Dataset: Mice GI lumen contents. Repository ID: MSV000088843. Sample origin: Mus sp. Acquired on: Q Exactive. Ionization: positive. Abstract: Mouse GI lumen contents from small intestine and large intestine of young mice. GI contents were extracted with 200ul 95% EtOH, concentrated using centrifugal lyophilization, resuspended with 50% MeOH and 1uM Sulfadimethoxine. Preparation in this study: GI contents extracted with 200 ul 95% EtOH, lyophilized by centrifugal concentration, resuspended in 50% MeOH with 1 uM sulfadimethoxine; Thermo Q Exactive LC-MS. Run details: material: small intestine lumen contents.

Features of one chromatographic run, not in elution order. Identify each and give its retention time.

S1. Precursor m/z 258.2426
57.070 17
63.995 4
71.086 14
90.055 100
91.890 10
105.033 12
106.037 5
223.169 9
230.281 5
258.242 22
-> Ion C15H32NO2+, likely [M+H]+ of C15H31NO2; structure open. Likely class: Carboxylic acids and derivatives. Eluted at 4.7 min.
Peak formulas, by exact mass: m/z 57.070 C4H9+; m/z 71.086 C5H11+; m/z 90.055 C3H8NO2+; m/z 258.242 precursor

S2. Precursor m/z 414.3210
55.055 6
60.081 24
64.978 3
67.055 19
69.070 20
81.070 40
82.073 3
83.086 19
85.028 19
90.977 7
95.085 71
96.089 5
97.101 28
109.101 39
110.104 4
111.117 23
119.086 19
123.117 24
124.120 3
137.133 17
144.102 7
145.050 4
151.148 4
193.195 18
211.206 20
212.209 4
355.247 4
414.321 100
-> The ion is C23H44NO5+. Eluted at 4.7 min.
Peak formulas, by exact mass: m/z 55.055 C4H7+; m/z 60.081 C3H10N+; m/z 67.055 C5H7+; m/z 69.070 C5H9+; m/z 81.070 C6H9+; m/z 83.086 C6H11+; m/z 85.028 C4H5O2+; m/z 95.085 C7H11+; m/z 97.101 C7H13+; m/z 109.101 C8H13+; m/z 111.117 C8H15+; m/z 119.086 C9H11+; m/z 123.117 C9H15+; m/z 137.133 C10H17+; m/z 144.102 C7H14NO2+; m/z 145.050 C6H9O4+; m/z 151.148 C11H19+; m/z 193.195 C14H25+; m/z 211.206 C14H27O+; m/z 355.247 C20H35O5+ (C3H9N lost); m/z 414.321 precursor

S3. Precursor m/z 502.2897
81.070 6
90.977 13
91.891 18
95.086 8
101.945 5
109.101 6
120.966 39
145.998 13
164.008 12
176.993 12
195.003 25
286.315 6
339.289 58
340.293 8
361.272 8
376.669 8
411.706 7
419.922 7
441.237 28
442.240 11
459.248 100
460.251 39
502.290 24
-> [M+Na]+ of LPE 18:1, C23H46NO7P; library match, given at the level the spectrum supports. Belongs to lysophosphatidylethanolamine. Eluted at 5.4 min.
Peak formulas, by exact mass: m/z 81.070 C6H9+; m/z 95.086 C7H11+; m/z 109.101 C8H13+; m/z 145.998 C2H6NNaO3P+; m/z 164.008 C2H8NNaO4P+; m/z 176.993 C3H7NaO5P+; m/z 195.003 C3H9NaO6P+; m/z 339.289 C21H39O3+; m/z 361.272 C21H38NaO3+; m/z 441.237 C21H39NaO6P+ (C2H7NO lost); m/z 459.248 C21H41NaO7P+ (C2H5N lost); m/z 502.290 precursor

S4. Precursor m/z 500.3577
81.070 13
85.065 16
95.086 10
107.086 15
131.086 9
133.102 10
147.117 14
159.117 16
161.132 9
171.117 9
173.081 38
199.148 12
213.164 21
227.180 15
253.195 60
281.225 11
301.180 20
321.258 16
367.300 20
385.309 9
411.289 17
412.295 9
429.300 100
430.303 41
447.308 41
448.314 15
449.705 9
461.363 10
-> Ion C27H50NO7+, likely [M+NH4]+ of C27H46O7; structure open. Likely class: Steroids and steroid derivatives. Eluted at 3.9 min.
Possible structures for C27H46O7 [M+NH4]+ (probability): 0.08 CC(CCC(O)C(CO)C(=O)O)C1CCC2C3C(O)CC4CC(O)CCC4(C)C3CC(O)C12C (in silico); 0.03 CC(CCC(O)C(C)C(=O)O)C1CCC2C3C(O)CC4CC(O)CC(O)C4(C)C3CC(O)C12C; 0.89 none of these
Peak formulas, by exact mass: m/z 81.070 C6H9+; m/z 85.065 C5H9O+; m/z 95.086 C7H11+; m/z 107.086 C8H11+; m/z 131.086 C10H11+; m/z 133.102 C10H13+; m/z 147.117 C11H15+; m/z 159.117 C12H15+; m/z 161.132 C12H17+; m/z 171.117 C13H15+; m/z 173.081 C8H13O4+; m/z 199.148 C15H19+; m/z 213.164 C16H21+; m/z 227.180 C17H23+; m/z 253.195 C19H25+; m/z 321.258 C24H33+; m/z 367.300 C26H39O+; m/z 385.309 C26H41O2+; m/z 411.289 C27H39O3+ (H11NO4 lost); m/z 429.300 C27H41O4+ (H9NO3 lost)

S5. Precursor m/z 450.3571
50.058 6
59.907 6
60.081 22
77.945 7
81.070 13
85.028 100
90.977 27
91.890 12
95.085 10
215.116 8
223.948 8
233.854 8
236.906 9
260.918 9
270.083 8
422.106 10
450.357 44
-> The ion is C27H48NO4+. Eluted at 5.4 min.
Peak formulas, by exact mass: m/z 60.081 C3H10N+; m/z 81.070 C6H9+; m/z 85.028 C4H5O2+; m/z 95.085 C7H11+; m/z 450.357 precursor

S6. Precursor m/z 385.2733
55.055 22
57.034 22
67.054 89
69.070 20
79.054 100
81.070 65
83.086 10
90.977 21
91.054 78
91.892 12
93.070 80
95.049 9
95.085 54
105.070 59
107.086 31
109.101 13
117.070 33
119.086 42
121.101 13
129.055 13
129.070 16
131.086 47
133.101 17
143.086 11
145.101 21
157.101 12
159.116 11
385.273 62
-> The ion is C25H37O3+. Eluted at 5.4 min.
Peak formulas, by exact mass: m/z 55.055 C4H7+; m/z 57.034 C3H5O+; m/z 67.054 C5H7+; m/z 69.070 C5H9+; m/z 79.054 C6H7+; m/z 81.070 C6H9+; m/z 83.086 C6H11+; m/z 91.054 C7H7+; m/z 93.070 C7H9+; m/z 95.049 C6H7O+; m/z 95.085 C7H11+; m/z 105.070 C8H9+; m/z 107.086 C8H11+; m/z 109.101 C8H13+; m/z 117.070 C9H9+; m/z 119.086 C9H11+; m/z 121.101 C9H13+; m/z 129.055 C6H9O3+; m/z 129.070 C10H9+; m/z 131.086 C10H11+; m/z 133.101 C10H13+; m/z 143.086 C11H11+; m/z 145.101 C11H13+; m/z 157.101 C12H13+; m/z 159.116 C12H15+; m/z 385.273 precursor

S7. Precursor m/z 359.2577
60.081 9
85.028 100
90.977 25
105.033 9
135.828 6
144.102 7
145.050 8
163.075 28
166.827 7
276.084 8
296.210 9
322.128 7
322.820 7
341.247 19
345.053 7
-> The ion is C23H35O3+. Eluted at 4.0 min.
Peak formulas, by exact mass: m/z 85.028 C4H5O2+; m/z 105.033 C7H5O+; m/z 163.075 C10H11O2+; m/z 341.247 C23H33O2+ (H2O lost)

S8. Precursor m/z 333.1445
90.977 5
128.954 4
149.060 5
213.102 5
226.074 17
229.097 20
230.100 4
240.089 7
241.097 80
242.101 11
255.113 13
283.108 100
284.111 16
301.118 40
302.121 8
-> Ion C17H21N2O5+, likely [M+H]+ of C17H20N2O5; structure open. Eluted at 3.2 min.
Peak formulas, by exact mass: m/z 149.060 C9H9O2+; m/z 213.102 C13H13N2O+; m/z 226.074 C13H10N2O2+•; m/z 229.097 C13H13N2O2+; m/z 241.097 C14H13N2O2+ (C3H8O3 lost); m/z 255.113 C15H15N2O2+ (C2H6O3 lost); m/z 283.108 C16H15N2O3+ (CH6O2 lost); m/z 301.118 C16H17N2O4+ (CH4O lost)

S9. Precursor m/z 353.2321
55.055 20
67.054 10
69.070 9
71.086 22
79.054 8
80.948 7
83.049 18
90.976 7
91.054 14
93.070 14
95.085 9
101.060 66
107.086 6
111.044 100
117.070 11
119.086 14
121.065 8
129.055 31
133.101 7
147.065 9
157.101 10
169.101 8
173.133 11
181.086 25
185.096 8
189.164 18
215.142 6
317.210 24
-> The ion is C20H33O5+. Eluted at 3.5 min.
Peak formulas, by exact mass: m/z 55.055 C4H7+; m/z 67.054 C5H7+; m/z 69.070 C5H9+; m/z 71.086 C5H11+; m/z 79.054 C6H7+; m/z 83.049 C5H7O+; m/z 91.054 C7H7+; m/z 93.070 C7H9+; m/z 95.085 C7H11+; m/z 101.060 C5H9O2+; m/z 107.086 C8H11+; m/z 111.044 C6H7O2+; m/z 117.070 C9H9+; m/z 119.086 C9H11+; m/z 121.065 C8H9O+; m/z 129.055 C6H9O3+; m/z 133.101 C10H13+; m/z 147.065 C6H11O4+; m/z 157.101 C12H13+; m/z 169.101 C13H13+; m/z 173.133 C13H17+; m/z 181.086 C10H13O3+; m/z 185.096 C13H13O+; m/z 189.164 C14H21+; m/z 317.210 C20H29O3+ (2 H2O lost)

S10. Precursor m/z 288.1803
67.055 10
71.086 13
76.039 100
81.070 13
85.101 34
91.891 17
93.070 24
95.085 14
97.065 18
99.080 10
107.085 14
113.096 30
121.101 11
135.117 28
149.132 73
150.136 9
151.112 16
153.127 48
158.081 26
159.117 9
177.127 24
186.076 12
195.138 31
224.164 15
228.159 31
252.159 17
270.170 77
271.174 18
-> Ion C14H26NO5+, likely [M+H]+ of C14H25NO5; structure open. Likely class: Carboxylic acids and derivatives. Eluted at 3.4 min.
Peak formulas, by exact mass: m/z 67.055 C5H7+; m/z 71.086 C5H11+; m/z 76.039 C2H6NO2+; m/z 81.070 C6H9+; m/z 85.101 C6H13+; m/z 93.070 C7H9+; m/z 95.085 C7H11+; m/z 97.065 C6H9O+; m/z 99.080 C6H11O+; m/z 107.085 C8H11+; m/z 113.096 C7H13O+; m/z 121.101 C9H13+; m/z 135.117 C10H15+; m/z 149.132 C11H17+; m/z 151.112 C10H15O+; m/z 153.127 C10H17O+; m/z 158.081 C7H12NO3+; m/z 159.117 C12H15+; m/z 177.127 C12H17O+; m/z 186.076 C8H12NO4+; m/z 195.138 C12H19O2+ (C2H7NO3 lost); m/z 224.164 C13H22NO2+ (CH2O2 + H2O lost); m/z 228.159 C12H22NO3+ (C2H4O2 lost); m/z 252.159 C14H22NO3+ (2 H2O lost); m/z 270.170 C14H24NO4+ (H2O lost)

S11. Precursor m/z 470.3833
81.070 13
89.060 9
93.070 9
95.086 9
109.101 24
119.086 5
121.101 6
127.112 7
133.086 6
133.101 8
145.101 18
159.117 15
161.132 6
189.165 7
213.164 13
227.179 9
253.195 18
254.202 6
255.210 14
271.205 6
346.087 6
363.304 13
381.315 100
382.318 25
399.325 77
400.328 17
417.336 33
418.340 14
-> Ion C27H52NO5+, likely [M+NH4]+ of C27H48O5; structure open. Eluted at 4.1 min.
Possible structures for C27H48O5 [M+NH4]+ (probability): 0.14 5beta-Bufol, CC(CCCC(C)(O)CO)C1CCC2C3C(O)CC4CC(O)CCC4(C)C3CC(O)C12C; 0.08 5b-Cholestane-3a,7a,12a,24,25-pentol, CC(CCC(O)C(C)(C)O)C1CCC2C3C(O)CC4CC(O)CCC4(C)C3CC(O)C12C; 0.05 5b-Cholestane-3a,7a,12a,23R,25-pentol, CC(CC(O)CC(C)(C)O)C1CCC2C3C(O)CC4CC(O)CCC4(C)C3CC(O)C12C; 0.04 5beta-cholestane-3alpha,7alpha,12alpha,24,26-pentol, CC(CO)C(O)CCC(C)C1CCC2C3C(O)CC4CC(O)CCC4(C)C3CC(O)C12C; 0.69 none of these
Peak formulas, by exact mass: m/z 81.070 C6H9+; m/z 93.070 C7H9+; m/z 95.086 C7H11+; m/z 109.101 C8H13+; m/z 119.086 C9H11+; m/z 121.101 C9H13+; m/z 127.112 C8H15O+; m/z 133.101 C10H13+; m/z 145.101 C11H13+; m/z 159.117 C12H15+; m/z 161.132 C12H17+; m/z 213.164 C16H21+; m/z 227.179 C17H23+; m/z 253.195 C19H25+; m/z 255.210 C19H27+; m/z 381.315 C27H41O+ (H11NO4 lost); m/z 399.325 C27H43O2+ (H9NO3 lost); m/z 417.336 C27H45O3+ (2 H2O + NH3 lost)
